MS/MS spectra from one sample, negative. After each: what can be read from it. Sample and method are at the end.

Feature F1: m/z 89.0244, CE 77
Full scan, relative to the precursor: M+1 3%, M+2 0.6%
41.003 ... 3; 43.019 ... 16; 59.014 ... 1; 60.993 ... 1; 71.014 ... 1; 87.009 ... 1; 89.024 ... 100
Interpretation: Composition C3H5O3-; not identified further. It comes off at 511 s.
Annotated peaks: 41.003 C2HO- (CH4O2 lost); 43.019 C2H3O- (CH2O2 lost); 59.014 C2H3O2- (CH2O lost); 60.993 CHO3- (C2H4 lost); 89.024 C3H5O3- precursor

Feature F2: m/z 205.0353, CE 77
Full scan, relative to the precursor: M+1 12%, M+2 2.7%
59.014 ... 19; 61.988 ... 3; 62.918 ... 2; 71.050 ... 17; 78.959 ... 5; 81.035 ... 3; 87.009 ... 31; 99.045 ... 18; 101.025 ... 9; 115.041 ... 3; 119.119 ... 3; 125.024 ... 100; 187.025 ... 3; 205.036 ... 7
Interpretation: [M-H]-, C7H10O7, C(=O)(O)C(O)(CC(=O)O)C(C)C(=O)O, 2-methylcitrate [level 2]. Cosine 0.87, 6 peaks. It comes off at 514 s.
Annotated peaks: 71.050 C4H7O-; 81.035 C5H5O-; 87.009 C3H3O3-; 99.045 C5H7O2-; 101.025 C4H5O3-; 125.024 C6H5O3- (CH4O4 lost); 205.036 C7H9O7- precursor

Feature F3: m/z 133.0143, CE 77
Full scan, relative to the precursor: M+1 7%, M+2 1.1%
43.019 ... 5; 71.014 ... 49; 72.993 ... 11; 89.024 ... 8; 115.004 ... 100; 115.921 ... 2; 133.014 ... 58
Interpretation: Level 2: Malic acid | C4H6O5 | [M-H]- | O=C(O)CC(O)C(=O)O. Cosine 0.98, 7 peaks. It comes off at 510 s.
Annotated peaks: 43.019 C2H3O- (C2H2O4 lost); 71.014 C3H3O2- (CH2O3 lost); 72.993 C2HO3- (C2H4O2 lost); 89.024 C3H5O3- (CO2 lost); 115.004 C4H3O4- (H2O lost); 133.014 C4H5O5- precursor

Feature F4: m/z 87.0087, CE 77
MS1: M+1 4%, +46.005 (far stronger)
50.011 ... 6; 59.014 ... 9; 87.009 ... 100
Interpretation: Composition C3H3O3-; not identified further. It comes off at 511 s.
Annotated peaks: 59.014 C2H3O2- (CO lost); 87.009 C3H3O3- precursor

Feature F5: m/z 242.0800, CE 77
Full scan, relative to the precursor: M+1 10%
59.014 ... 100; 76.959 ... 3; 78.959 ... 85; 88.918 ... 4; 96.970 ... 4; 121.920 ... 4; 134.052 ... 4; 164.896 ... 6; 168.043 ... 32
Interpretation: Composition C7H17NO6P-; not identified further. It comes off at 511 s.
Annotated peaks: 59.014 C2H3O2-; 78.959 O3P-; 96.970 H2O4P-; 168.043 C4H11NO4P- (C3H6O2 lost)

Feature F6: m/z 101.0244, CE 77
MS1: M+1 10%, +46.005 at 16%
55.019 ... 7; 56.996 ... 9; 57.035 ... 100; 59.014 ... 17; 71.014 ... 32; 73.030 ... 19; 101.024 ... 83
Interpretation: Composition C4H5O3-; not identified further. It comes off at 511 s.
Annotated peaks: 55.019 C3H3O- (CH2O2 lost); 57.035 C3H5O- (CO2 lost); 59.014 C2H3O2- (C2H2O lost); 71.014 C3H3O2- (CH2O lost); 73.030 C3H5O2- (CO lost); 101.024 C4H5O3- precursor

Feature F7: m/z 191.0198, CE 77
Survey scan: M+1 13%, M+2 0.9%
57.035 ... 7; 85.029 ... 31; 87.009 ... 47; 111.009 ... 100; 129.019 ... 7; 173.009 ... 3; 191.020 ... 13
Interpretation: [M-H]-, C6H8O7, O=C(O)CC(O)(CC(=O)O)C(=O)O, Citric acid [level 2]. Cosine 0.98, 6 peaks. It comes off at 511 s.
Annotated peaks: 57.035 C3H5O-; 85.029 C4H5O2-; 87.009 C3H3O3-; 111.009 C5H3O3- (CH4O4 lost); 129.019 C5H5O4- (CH2O3 lost); 173.009 C6H5O6- (H2O lost); 191.020 C6H7O7- precursor

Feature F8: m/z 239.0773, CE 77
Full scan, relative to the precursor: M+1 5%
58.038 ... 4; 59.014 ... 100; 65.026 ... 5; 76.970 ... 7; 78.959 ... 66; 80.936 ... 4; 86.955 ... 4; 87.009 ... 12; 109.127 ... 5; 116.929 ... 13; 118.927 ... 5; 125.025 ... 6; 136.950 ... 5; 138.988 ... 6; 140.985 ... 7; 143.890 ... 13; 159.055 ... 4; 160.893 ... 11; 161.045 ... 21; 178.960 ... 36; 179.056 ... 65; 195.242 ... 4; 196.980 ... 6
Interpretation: Composition C8H15O8-; not identified further. It comes off at 510 s.
Ranked candidates for C6H12O6 [M+CH3COO]-: myo-Inositol, OC1C(O)C(O)C(O)C(O)C1O: 0.41; none of these: 0.59
Annotated peaks: 59.014 C2H3O2-; 87.009 C3H3O3-; 125.025 C6H5O3-; 138.988 C2H3O7-; 161.045 C6H9O5- (C2H6O3 lost); 179.056 C6H11O6- (C2H4O2 lost)

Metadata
Organism or sample type: Mus musculus
Mass spectrometer: Thermo orbitrap exploris 240
Material: differentiated brown adipocytes
Treatment: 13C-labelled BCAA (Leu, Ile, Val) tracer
Time: 24 h
Genotype: MBC knockout
This injection: Cell; chromatography: HILIC; ACQUITY UPLC BEH Amide (100 × 2.1mm, 1.7um)
Project: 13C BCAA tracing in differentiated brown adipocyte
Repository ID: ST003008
